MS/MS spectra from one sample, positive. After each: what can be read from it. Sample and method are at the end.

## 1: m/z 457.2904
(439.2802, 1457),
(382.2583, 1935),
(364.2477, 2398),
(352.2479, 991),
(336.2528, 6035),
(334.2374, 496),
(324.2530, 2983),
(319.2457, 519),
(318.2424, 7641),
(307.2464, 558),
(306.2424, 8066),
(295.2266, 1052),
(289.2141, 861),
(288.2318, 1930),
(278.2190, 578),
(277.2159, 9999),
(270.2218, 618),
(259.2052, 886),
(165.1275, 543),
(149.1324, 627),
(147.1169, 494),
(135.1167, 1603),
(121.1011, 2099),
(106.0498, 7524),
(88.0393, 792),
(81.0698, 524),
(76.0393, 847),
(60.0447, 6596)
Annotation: Likely formula C23H40N2O7 ([M+H]+, ion C23H41N2O7+). Retention time: 312 s.
Fragment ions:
60.0447 C2H6NO+
76.0393 C2H6NO2+
81.0698 C6H9+
88.0393 C3H6NO2+
106.0498 C3H8NO3+
121.1011 C9H13+
135.1167 C10H15+
147.1169 C11H15+
149.1324 C11H17+
165.1275 C11H17O+
259.2052 C18H27O+ (C5H14N2O6 lost)
277.2159 C18H29O2+ (C5H12N2O5 lost)
288.2318 C19H30NO+ (C4H11NO6 lost)
295.2266 C18H31O3+ (C5H10N2O4 lost)
306.2424 C19H32NO2+ (C4H9NO5 lost)
318.2424 C20H32NO2+ (C3H9NO5 lost)
324.2530 C19H34NO3+ (C4H7NO4 lost)
334.2374 C20H32NO3+ (C3H9NO4 lost)
336.2528 C20H34NO3+ (C3H7NO4 lost)
352.2479 C20H34NO4+ (C3H7NO3 lost)
364.2477 C21H34NO4+ (C2H7NO3 lost)
382.2583 C21H36NO5+ (C2H5NO2 lost)
439.2802 C23H39N2O6+ (H2O lost)
Candidates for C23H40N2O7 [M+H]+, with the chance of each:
O=C(O)CNC(=O)CCCCCCCC=CCCCCCCCC(=O)NC(CO)C(=O)O (in silico) (23%)
none of these (77%)

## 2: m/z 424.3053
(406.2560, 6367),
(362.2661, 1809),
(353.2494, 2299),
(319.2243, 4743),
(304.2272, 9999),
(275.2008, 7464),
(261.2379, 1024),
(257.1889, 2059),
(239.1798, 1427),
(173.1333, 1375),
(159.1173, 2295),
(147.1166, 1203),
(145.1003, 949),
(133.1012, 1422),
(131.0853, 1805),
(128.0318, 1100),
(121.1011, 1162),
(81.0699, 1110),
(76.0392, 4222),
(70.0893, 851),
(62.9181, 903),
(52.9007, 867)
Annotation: The ion is C24H42NO5+. Likely class: Steroids and steroid derivatives. Retention time: 316 s.
Fragment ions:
81.0699 C6H9+
121.1011 C9H13+
131.0853 C10H11+
133.1012 C10H13+
145.1003 C11H13+
147.1166 C11H15+
159.1173 C12H15+
173.1333 C13H17+
275.2008 C18H27O2+ (C6H15NO3 lost)
304.2272 C19H30NO2+ (C5H12O3 lost)

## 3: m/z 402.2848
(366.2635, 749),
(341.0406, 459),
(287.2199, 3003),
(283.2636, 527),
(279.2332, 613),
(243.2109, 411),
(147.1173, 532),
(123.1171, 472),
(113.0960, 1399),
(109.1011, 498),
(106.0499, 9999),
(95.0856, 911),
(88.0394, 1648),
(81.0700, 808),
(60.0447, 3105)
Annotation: Likely formula C21H39NO6 ([M+H]+, ion C21H40NO6+). Retention time: 316 s.
Fragment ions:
60.0447 C2H6NO+
81.0700 C6H9+
88.0394 C3H6NO2+
95.0856 C7H11+
106.0499 C3H8NO3+
109.1011 C8H13+
113.0960 C7H13O+
123.1171 C9H15+
147.1173 C11H15+
243.2109 C18H27+ (C3H13NO6 lost)
283.2636 C18H35O2+ (C3H5NO4 lost)
366.2635 C21H36NO4+ (2 H2O lost)

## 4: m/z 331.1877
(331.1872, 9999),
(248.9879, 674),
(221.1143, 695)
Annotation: The ion is C18H28NaO4+. Another ion of the same compound would help confirm this. Retention time: 318 s.
Fragment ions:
221.1143 C11H18NaO3+ (C7H10O lost)
331.1872 C18H28NaO4+ (precursor)

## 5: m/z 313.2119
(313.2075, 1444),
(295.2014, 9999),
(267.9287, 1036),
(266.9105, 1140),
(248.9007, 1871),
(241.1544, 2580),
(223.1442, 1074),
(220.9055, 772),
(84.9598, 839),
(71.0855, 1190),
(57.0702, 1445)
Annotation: Likely formula C16H28N2O4 ([M+H]+, ion C16H29N2O4+). Retention time: 320 s.
Fragment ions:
57.0702 C4H9+
71.0855 C5H11+
223.1442 C12H19N2O2+ (C4H10O2 lost)
241.1544 C12H21N2O3+ (C4H8O lost)
295.2014 C16H27N2O3+ (H2O lost)

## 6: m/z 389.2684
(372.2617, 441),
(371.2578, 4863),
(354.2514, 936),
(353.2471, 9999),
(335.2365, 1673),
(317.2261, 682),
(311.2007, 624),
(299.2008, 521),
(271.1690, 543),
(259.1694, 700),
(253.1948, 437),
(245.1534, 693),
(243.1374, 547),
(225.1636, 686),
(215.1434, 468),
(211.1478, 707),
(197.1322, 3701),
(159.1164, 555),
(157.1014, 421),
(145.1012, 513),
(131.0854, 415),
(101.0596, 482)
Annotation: Neutral formula C24H40O6 ([M+H-2H2O]+); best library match 3alpha,6beta,7beta,12alpha-Tetrahydroxy-5beta-cholan-24-oic Acid, SMILES CC(CCC(=O)O)C1CCC2C3C(O)C(O)C4CC(O)CCC4(C)C3CC(O)C12C. Ambiguous: 1beta-Hydroxycholic acid (CC(CCC(=O)O)C1CCC2C3C(O)CC4CC(O)CC(O)C4(C)C3CC(O)C12C) fits too. Retention time: 325 s.
Fragment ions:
131.0854 C10H11+
145.1012 C11H13+
157.1014 C12H13+
159.1164 C12H15+
197.1322 C15H17+ (C9H20O4 lost)
211.1478 C16H19+ (C8H18O4 lost)
225.1636 C17H21+ (C7H16O4 lost)
245.1534 C16H21O2+ (C8H16O2 lost)
253.1948 C19H25+ (C5H12O4 lost)
259.1694 C17H23O2+ (C7H14O2 lost)
271.1690 C18H23O2+ (C6H14O2 lost)
299.2008 C20H27O2+ (C4H10O2 lost)
311.2007 C21H27O2+ (C3H10O2 lost)
317.2261 C24H29+ (H8O4 lost)
335.2365 C24H31O+ (3 H2O lost)
353.2471 C24H33O2+ (2 H2O lost)
371.2578 C24H35O3+ (H2O lost)

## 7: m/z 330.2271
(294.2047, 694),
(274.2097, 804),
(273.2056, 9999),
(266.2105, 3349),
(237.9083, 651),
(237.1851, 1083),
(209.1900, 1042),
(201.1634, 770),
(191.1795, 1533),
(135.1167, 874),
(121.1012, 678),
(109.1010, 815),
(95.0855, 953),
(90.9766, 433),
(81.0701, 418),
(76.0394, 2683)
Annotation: Likely formula C17H31NO5 ([M+H]+, ion C17H32NO5+). Retention time: 326 s.
Fragment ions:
76.0394 C2H6NO2+
81.0701 C6H9+
95.0855 C7H11+
109.1010 C8H13+
121.1012 C9H13+
135.1167 C10H15+ (C7H17NO5 lost)
191.1795 C14H23+ (C3H9NO5 lost)
201.1634 C15H21+ (C2H11NO5 lost)
209.1900 C14H25O+ (C3H7NO4 lost)
237.1851 C15H25O2+ (C2H7NO3 lost)
266.2105 C16H28NO2+ (CH2O2 + H2O lost)
273.2056 C15H29O4+ (C2H3NO lost)
Candidates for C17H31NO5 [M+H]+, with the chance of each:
O=C(O)CCCCCCCCCCCCCC(=O)NCC(=O)O (in silico) (24%)
none of these (76%)

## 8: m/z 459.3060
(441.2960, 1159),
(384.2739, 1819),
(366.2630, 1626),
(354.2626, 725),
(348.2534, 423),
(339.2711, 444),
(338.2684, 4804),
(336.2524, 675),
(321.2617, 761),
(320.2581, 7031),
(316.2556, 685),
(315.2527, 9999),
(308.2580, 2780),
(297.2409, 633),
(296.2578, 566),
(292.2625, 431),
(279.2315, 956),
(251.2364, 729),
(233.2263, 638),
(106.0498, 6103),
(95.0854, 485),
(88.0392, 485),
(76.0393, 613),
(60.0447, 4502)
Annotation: Likely formula C23H42N2O7 ([M+H]+, ion C23H43N2O7+). Retention time: 327 s.
Fragment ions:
60.0447 C2H6NO+
76.0393 C2H6NO2+
88.0392 C3H6NO2+
95.0854 C7H11+
106.0498 C3H8NO3+
233.2263 C17H29+
251.2364 C17H31O+
279.2315 C18H31O2+ (C5H12N2O5 lost)
292.2625 C19H34NO+ (C4H9NO6 lost)
296.2578 C18H34NO2+ (C5H9NO5 lost)
308.2580 C19H34NO2+ (C4H9NO5 lost)
315.2527 C18H35O4+ (C5H8N2O3 lost)
320.2581 C20H34NO2+ (C3H9NO5 lost)
336.2524 C20H34NO3+ (C3H9NO4 lost)
338.2684 C20H36NO3+ (C3H7NO4 lost)
348.2534 C21H34NO3+ (C2H9NO4 lost)
354.2626 C20H36NO4+ (C3H7NO3 lost)
366.2630 C21H36NO4+ (C2H7NO3 lost)
384.2739 C21H38NO5+ (C2H5NO2 lost)
441.2960 C23H41N2O6+ (H2O lost)
Candidates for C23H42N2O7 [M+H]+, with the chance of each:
O=C(O)CNC(=O)CCCCCCCCCCCCCCCCC(=O)NC(CO)C(=O)O (in silico) (14%)
O=C(O)CCCCCCCCCCCCCCCCC(=O)NC(CO)C(=O)NCC(=O)O (in silico) (5%)
none of these (81%)

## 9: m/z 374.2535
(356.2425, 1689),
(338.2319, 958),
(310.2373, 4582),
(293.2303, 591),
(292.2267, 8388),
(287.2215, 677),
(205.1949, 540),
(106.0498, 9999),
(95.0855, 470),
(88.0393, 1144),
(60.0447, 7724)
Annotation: Level 3: related to the [M+H]+ ion of 3-hydroxyhexadecanoyl serine, CCCCCCCCCCCCCC(O)CC(=O)NC(CO)C(=O)O, with +O -H2 (+13.9793 Da). Ion C19H36NO6+, neutral C19H35NO6. The formula is firmer than the structure. Retention time: 329 s.
Fragment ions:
60.0447 C2H6NO+
88.0393 C3H6NO2+
95.0855 C7H11+
106.0498 C3H8NO3+
310.2373 C18H32NO3+ (CH2O2 + H2O lost)
338.2319 C19H32NO4+ (2 H2O lost)
356.2425 C19H34NO5+ (H2O lost)

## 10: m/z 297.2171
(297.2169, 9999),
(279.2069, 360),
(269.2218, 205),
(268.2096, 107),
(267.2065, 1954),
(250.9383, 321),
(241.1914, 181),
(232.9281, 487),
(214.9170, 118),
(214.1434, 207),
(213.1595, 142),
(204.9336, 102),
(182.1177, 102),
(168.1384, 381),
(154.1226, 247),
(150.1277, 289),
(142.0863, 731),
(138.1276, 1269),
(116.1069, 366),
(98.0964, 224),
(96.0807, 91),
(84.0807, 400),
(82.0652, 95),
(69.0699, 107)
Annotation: Tentative composition C16H29N2O3+. Retention time: 329 s.
Fragment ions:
69.0699 C5H9+
82.0652 C5H8N+
84.0807 C5H10N+
96.0807 C6H10N+
98.0964 C6H12N+ (C10H17NO3 lost)
116.1069 C6H14NO+ (C10H15NO2 lost)
138.1276 C9H16N+ (C7H13NO3 lost)
142.0863 C7H12NO2+ (C9H17NO lost)
150.1277 C10H16N+ (C6H13NO3 lost)
154.1226 C9H16NO+ (C7H13NO2 lost)
168.1384 C10H18NO+ (C6H11NO2 lost)
182.1177 C10H16NO2+ (C6H13NO lost)
213.1595 C11H21N2O2+ (C5H8O lost)
214.1434 C11H20NO3+ (C5H9N lost)
241.1914 C13H25N2O2+ (C3H4O lost)
267.2065 C15H27N2O2+ (CH2O lost)
269.2218 C15H29N2O2+ (CO lost)
279.2069 C16H27N2O2+ (H2O lost)
297.2169 C16H29N2O3+ (precursor)

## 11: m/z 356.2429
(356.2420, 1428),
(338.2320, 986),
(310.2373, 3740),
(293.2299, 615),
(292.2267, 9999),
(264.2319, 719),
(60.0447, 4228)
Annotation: The ion is C19H34NO5+. Possibly an in-source product of scan 9. Retention time: 329 s.
Fragment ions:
60.0447 C2H6NO+
264.2319 C17H30NO+ (C2H4O4 lost)
292.2267 C18H30NO2+ (CH2O2 + H2O lost)
310.2373 C18H32NO3+ (CH2O2 lost)
338.2320 C19H32NO4+ (H2O lost)
356.2420 C19H34NO5+ (precursor)

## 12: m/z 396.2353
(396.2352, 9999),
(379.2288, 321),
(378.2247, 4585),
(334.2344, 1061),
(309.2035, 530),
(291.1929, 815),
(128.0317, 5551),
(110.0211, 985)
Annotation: Likely formula C19H35NO6 ([M+Na]+, ion C19H35NNaO6+). Retention time: 329 s.
Fragment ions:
110.0211 C3H5NNaO2+
128.0317 C3H7NNaO3+
291.1929 C16H28NaO3+ (C3H7NO3 lost)
309.2035 C16H30NaO4+ (C3H5NO2 lost)
334.2344 C18H33NNaO3+ (CH2O3 lost)
378.2247 C19H33NNaO5+ (H2O lost)
396.2352 C19H35NNaO6+ (precursor)
Candidates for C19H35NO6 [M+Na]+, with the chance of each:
O=C(O)CCCCCCCCCCCCCCC(=O)NC(CO)C(=O)O (in silico) (15%)
none of these (85%)

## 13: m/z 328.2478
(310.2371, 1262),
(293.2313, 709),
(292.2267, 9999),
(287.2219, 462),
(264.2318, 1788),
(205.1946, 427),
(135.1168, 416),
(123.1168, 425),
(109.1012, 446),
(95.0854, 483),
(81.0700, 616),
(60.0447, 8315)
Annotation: Likely formula C18H33NO4 ([M+H]+, ion C18H34NO4+). Retention time: 330 s.
Fragment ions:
60.0447 C2H6NO+
81.0700 C6H9+
95.0854 C7H11+
109.1012 C8H13+
123.1168 C9H15+
135.1168 C10H15+ (C8H19NO4 lost)
205.1946 C15H25+ (C3H9NO4 lost)
264.2318 C17H30NO+ (CH2O2 + H2O lost)
287.2219 C16H31O4+ (C2H3N lost)
292.2267 C18H30NO2+ (2 H2O lost)
310.2371 C18H32NO3+ (H2O lost)
Candidates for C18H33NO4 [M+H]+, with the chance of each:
O=CCNC(=O)CCCCCCCCCCCCCCC(=O)O (in silico) (20%)
none of these (80%)

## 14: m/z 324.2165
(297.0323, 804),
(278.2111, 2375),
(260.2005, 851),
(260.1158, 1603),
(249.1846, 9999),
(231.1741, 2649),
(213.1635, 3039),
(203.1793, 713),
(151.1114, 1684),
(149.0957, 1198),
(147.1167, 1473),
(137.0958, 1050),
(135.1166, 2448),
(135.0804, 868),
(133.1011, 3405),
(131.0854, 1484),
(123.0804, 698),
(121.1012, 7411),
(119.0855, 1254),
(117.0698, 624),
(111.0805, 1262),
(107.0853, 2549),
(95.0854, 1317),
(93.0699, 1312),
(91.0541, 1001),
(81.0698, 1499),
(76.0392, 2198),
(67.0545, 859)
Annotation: The ion is C18H30NO4+. Retention time: 331 s.
Fragment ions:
67.0545 C5H7+
76.0392 C2H6NO2+
81.0698 C6H9+
91.0541 C7H7+
93.0699 C7H9+
95.0854 C7H11+
107.0853 C8H11+
111.0805 C7H11O+
117.0698 C9H9+
119.0855 C9H11+
121.1012 C9H13+
123.0804 C8H11O+
131.0854 C10H11+ (C8H19NO4 lost)
133.1011 C10H13+ (C8H17NO4 lost)
135.0804 C9H11O+ (C9H19NO3 lost)
135.1166 C10H15+ (C8H15NO4 lost)
137.0958 C9H13O+ (C9H17NO3 lost)
147.1167 C11H15+ (C7H15NO4 lost)
149.0957 C10H13O+ (C8H17NO3 lost)
151.1114 C10H15O+ (C8H15NO3 lost)
203.1793 C15H23+ (C3H7NO4 lost)
213.1635 C16H21+ (C2H9NO4 lost)
231.1741 C16H23O+ (C2H7NO3 lost)
249.1846 C16H25O2+ (C2H5NO2 lost)
260.2005 C17H26NO+ (CH2O2 + H2O lost)
278.2111 C17H28NO2+ (CH2O2 lost)

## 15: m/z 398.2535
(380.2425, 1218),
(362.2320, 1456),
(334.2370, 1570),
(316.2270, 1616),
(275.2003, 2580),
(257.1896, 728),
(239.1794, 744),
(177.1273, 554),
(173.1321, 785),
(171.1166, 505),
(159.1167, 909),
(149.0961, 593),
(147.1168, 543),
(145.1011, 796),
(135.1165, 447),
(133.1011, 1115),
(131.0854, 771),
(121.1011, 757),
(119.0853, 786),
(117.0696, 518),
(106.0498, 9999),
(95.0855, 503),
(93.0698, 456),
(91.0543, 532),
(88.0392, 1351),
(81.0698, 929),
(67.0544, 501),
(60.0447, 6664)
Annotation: The ion is C21H36NO6+. Retention time: 335 s.
Fragment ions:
60.0447 C2H6NO+
67.0544 C5H7+
81.0698 C6H9+
88.0392 C3H6NO2+
91.0543 C7H7+
93.0698 C7H9+
95.0855 C7H11+
106.0498 C3H8NO3+
117.0696 C9H9+
119.0853 C9H11+
121.1011 C9H13+
131.0854 C10H11+
133.1011 C10H13+
135.1165 C10H15+
145.1011 C11H13+
147.1168 C11H15+
149.0961 C10H13O+
159.1167 C12H15+
171.1166 C13H15+
173.1321 C13H17+
177.1273 C12H17O+
239.1794 C18H23+ (C3H13NO6 lost)
257.1896 C18H25O+ (C3H11NO5 lost)
275.2003 C18H27O2+ (C3H9NO4 lost)
316.2270 C20H30NO2+ (CH6O4 lost)
334.2370 C20H32NO3+ (CH2O2 + H2O lost)
362.2320 C21H32NO4+ (2 H2O lost)
380.2425 C21H34NO5+ (H2O lost)

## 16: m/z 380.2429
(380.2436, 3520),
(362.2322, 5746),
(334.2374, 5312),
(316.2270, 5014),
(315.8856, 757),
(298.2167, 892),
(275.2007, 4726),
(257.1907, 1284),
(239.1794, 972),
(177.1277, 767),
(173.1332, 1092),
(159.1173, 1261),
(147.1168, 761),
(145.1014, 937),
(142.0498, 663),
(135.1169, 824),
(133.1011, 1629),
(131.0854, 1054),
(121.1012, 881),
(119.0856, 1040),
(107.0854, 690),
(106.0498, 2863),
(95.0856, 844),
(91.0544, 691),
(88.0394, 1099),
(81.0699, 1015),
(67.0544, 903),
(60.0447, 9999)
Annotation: The ion is C21H34NO5+. Retention time: 335 s.
Fragment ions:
60.0447 C2H6NO+
67.0544 C5H7+
81.0699 C6H9+
88.0394 C3H6NO2+
91.0544 C7H7+
95.0856 C7H11+
106.0498 C3H8NO3+
107.0854 C8H11+
119.0856 C9H11+
121.1012 C9H13+
131.0854 C10H11+
133.1011 C10H13+
135.1169 C10H15+
142.0498 C6H8NO3+
145.1014 C11H13+
147.1168 C11H15+
159.1173 C12H15+
173.1332 C13H17+
177.1277 C12H17O+
239.1794 C18H23+ (C3H11NO5 lost)
257.1907 C18H25O+ (C3H9NO4 lost)
275.2007 C18H27O2+ (C3H7NO3 lost)
298.2167 C20H28NO+ (CH6O4 lost)
316.2270 C20H30NO2+ (CH2O2 + H2O lost)
334.2374 C20H32NO3+ (CH2O2 lost)
362.2322 C21H32NO4+ (H2O lost)
380.2436 C21H34NO5+ (precursor)

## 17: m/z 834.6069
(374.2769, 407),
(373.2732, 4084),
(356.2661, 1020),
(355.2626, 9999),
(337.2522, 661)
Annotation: Tentative composition C48H84NO10+. Retention time: 336 s.
Fragment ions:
337.2522 C24H33O+
355.2626 C24H35O2+
373.2732 C24H37O3+

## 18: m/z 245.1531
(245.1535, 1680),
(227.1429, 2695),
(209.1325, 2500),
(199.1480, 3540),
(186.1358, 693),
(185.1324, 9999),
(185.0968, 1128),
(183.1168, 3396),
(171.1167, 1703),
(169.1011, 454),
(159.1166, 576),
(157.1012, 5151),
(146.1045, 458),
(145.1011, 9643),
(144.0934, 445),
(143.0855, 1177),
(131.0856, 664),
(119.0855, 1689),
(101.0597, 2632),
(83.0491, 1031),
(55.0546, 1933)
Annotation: The ion is C16H21O2+. Retention time: 339 s.
Fragment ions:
55.0546 C4H7+ (C12H14O2 lost)
83.0491 C5H7O+ (C11H14O lost)
101.0597 C5H9O2+ (C11H12 lost)
119.0855 C9H11+ (C7H10O2 lost)
131.0856 C10H11+ (C6H10O2 lost)
143.0855 C11H11+ (C5H10O2 lost)
145.1011 C11H13+ (C5H8O2 lost)
157.1012 C12H13+ (C4H8O2 lost)
159.1166 C12H15+ (C4H6O2 lost)
169.1011 C13H13+ (C3H8O2 lost)
171.1167 C13H15+ (C3H6O2 lost)
183.1168 C14H15+ (C2H6O2 lost)
185.0968 C13H13O+ (C3H8O lost)
185.1324 C14H17+ (C2H4O2 lost)
199.1480 C15H19+ (CH2O2 lost)
209.1325 C16H17+ (2 H2O lost)
227.1429 C16H19O+ (H2O lost)
245.1535 C16H21O2+ (precursor)

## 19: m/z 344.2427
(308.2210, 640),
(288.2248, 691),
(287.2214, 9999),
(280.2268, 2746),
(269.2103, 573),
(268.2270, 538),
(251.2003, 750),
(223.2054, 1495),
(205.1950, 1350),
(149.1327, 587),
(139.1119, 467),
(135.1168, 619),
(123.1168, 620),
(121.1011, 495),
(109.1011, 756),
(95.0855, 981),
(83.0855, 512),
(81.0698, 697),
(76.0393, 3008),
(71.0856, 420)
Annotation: Likely formula C18H33NO5 ([M+H]+, ion C18H34NO5+). Retention time: 345 s.
Fragment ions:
71.0856 C5H11+
76.0393 C2H6NO2+
81.0698 C6H9+
83.0855 C6H11+
95.0855 C7H11+
109.1011 C8H13+
121.1011 C9H13+
123.1168 C9H15+
135.1168 C10H15+
139.1119 C9H15O+
149.1327 C11H17+ (C7H17NO5 lost)
205.1950 C15H25+ (C3H9NO5 lost)
223.2054 C15H27O+ (C3H7NO4 lost)
251.2003 C16H27O2+ (C2H7NO3 lost)
268.2270 C16H30NO2+ (C2H4O3 lost)
269.2103 C16H29O3+ (C2H5NO2 lost)
280.2268 C17H30NO2+ (CH2O2 + H2O lost)
287.2214 C16H31O4+ (C2H3NO lost)
308.2210 C18H30NO3+ (2 H2O lost)
Candidates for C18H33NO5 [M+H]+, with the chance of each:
16-(carboxymethylamino)-16-oxohexadecanoic acid, O=C(O)CCCCCCCCCCCCCCC(=O)NCC(=O)O (in silico) (22%)
none of these (78%)

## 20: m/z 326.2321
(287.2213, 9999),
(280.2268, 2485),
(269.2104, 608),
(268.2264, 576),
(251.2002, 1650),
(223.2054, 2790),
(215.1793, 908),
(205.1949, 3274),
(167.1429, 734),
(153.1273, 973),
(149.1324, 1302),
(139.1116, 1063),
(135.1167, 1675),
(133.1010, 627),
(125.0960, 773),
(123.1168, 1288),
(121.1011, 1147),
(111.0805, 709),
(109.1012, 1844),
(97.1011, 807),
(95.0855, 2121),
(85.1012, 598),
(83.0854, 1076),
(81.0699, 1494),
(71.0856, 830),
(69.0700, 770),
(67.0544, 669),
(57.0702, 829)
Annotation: The ion is C18H32NO4+. Retention time: 345 s.
Fragment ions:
57.0702 C4H9+
67.0544 C5H7+
69.0700 C5H9+
71.0856 C5H11+
81.0699 C6H9+
83.0854 C6H11+
85.1012 C6H13+
95.0855 C7H11+
97.1011 C7H13+
109.1012 C8H13+
111.0805 C7H11O+
121.1011 C9H13+
123.1168 C9H15+
125.0960 C8H13O+
133.1010 C10H13+ (C8H19NO4 lost)
135.1167 C10H15+ (C8H17NO4 lost)
139.1116 C9H15O+ (C9H17NO3 lost)
149.1324 C11H17+ (C7H15NO4 lost)
153.1273 C10H17O+ (C8H15NO3 lost)
167.1429 C11H19O+ (C7H13NO3 lost)
205.1949 C15H25+ (C3H7NO4 lost)
215.1793 C16H23+ (C2H9NO4 lost)
223.2054 C15H27O+ (C3H5NO3 lost)
251.2002 C16H27O2+ (C2H5NO2 lost)
268.2264 C16H30NO2+ (C2H2O2 lost)
269.2104 C16H29O3+ (C2H3NO lost)
280.2268 C17H30NO2+ (CH2O2 lost)
287.2213 C16H31O4+ (C2HN lost)

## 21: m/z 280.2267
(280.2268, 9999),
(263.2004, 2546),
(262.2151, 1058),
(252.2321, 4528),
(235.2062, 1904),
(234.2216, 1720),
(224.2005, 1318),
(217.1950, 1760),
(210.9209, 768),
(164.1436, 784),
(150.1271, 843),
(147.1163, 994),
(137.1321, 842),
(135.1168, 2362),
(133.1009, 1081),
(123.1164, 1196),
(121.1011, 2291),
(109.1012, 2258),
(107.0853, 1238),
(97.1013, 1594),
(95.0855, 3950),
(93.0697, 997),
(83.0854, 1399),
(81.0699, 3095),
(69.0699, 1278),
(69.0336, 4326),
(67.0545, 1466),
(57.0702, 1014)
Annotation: The ion is C17H30NO2+. May be an in-source fragment of scan 19. Retention time: 346 s.
Fragment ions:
57.0702 C4H9+
67.0545 C5H7+
69.0336 C4H5O+
69.0699 C5H9+
81.0699 C6H9+ (C11H21NO2 lost)
83.0854 C6H11+ (C11H19NO2 lost)
93.0697 C7H9+ (C10H21NO2 lost)
95.0855 C7H11+ (C10H19NO2 lost)
97.1013 C7H13+ (C10H17NO2 lost)
107.0853 C8H11+ (C9H19NO2 lost)
109.1012 C8H13+ (C9H17NO2 lost)
121.1011 C9H13+ (C8H17NO2 lost)
123.1164 C9H15+ (C8H15NO2 lost)
133.1009 C10H13+ (C7H17NO2 lost)
135.1168 C10H15+ (C7H15NO2 lost)
137.1321 C10H17+ (C7H13NO2 lost)
147.1163 C11H15+ (C6H15NO2 lost)
150.1271 C10H16N+ (C7H14O2 lost)
164.1436 C11H18N+ (C6H12O2 lost)
217.1950 C16H25+ (CH5NO2 lost)
224.2005 C14H26NO+ (C3H4O lost)
234.2216 C16H28N+ (CH2O2 lost)
235.2062 C16H27O+ (CH3NO lost)
252.2321 C16H30NO+ (CO lost)
263.2004 C17H27O2+ (NH3 lost)
280.2268 C17H30NO2+ (precursor)

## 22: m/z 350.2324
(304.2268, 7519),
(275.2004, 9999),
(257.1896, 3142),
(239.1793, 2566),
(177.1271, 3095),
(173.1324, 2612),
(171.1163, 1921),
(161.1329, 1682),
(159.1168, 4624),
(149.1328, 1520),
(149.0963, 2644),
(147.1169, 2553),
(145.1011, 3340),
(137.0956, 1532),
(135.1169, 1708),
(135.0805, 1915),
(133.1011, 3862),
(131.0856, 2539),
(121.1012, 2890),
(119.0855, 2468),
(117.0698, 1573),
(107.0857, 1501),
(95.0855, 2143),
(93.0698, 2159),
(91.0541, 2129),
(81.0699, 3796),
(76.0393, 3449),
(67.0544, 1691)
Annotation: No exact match. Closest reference: FA 18:2;O3 ([M+H-2H2O]+ 293.2111), shifted by +57.0215 (+C2H3NO). Ion formula C20H32NO4+. Treat the relationship as a lead only. Retention time: 350 s.
Fragment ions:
67.0544 C5H7+
81.0699 C6H9+
91.0541 C7H7+
93.0698 C7H9+
95.0855 C7H11+
107.0857 C8H11+
117.0698 C9H9+
119.0855 C9H11+
121.1012 C9H13+
131.0856 C10H11+
133.1011 C10H13+
135.0805 C9H11O+
135.1169 C10H15+
137.0956 C9H13O+
145.1011 C11H13+
147.1169 C11H15+
149.0963 C10H13O+
149.1328 C11H17+
159.1168 C12H15+ (C8H17NO4 lost)
161.1329 C12H17+ (C8H15NO4 lost)
171.1163 C13H15+ (C7H17NO4 lost)
173.1324 C13H17+ (C7H15NO4 lost)
239.1793 C18H23+ (C2H9NO4 lost)
257.1896 C18H25O+ (C2H7NO3 lost)
275.2004 C18H27O2+ (C2H5NO2 lost)
304.2268 C19H30NO2+ (CH2O2 lost)

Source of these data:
Species named by the depositors: Mammalia
Mass spectrometer: Q Exactive
Method: LC-MS/MS, Q Exactive, DDA
Extract: 50% methanol
Material: in vitro digested food
Study: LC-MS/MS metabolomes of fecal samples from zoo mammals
Keywords: Feces
MassIVE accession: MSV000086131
